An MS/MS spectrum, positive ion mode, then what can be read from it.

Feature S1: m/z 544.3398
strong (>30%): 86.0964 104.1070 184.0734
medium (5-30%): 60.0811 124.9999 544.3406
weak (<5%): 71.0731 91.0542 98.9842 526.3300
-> Lipid: LPC 20:4 (C28H50NO7P, [M+H]+). RT = 2.9 min

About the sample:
Organism: Mus musculus
Mass spectrometer: Q Exactive
Study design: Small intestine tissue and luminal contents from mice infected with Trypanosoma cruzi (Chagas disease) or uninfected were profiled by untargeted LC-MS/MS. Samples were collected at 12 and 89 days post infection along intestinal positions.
Health: Chagas disease
Treatment: Trypanosoma cruzi infection
Setting: jejunum
Distance from anus: 25 cm
Method: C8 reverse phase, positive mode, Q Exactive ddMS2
Time: 89 days post infection
Material: small intestine tissue
Study: Mice GIMap Small-Intestine Positive
MassIVE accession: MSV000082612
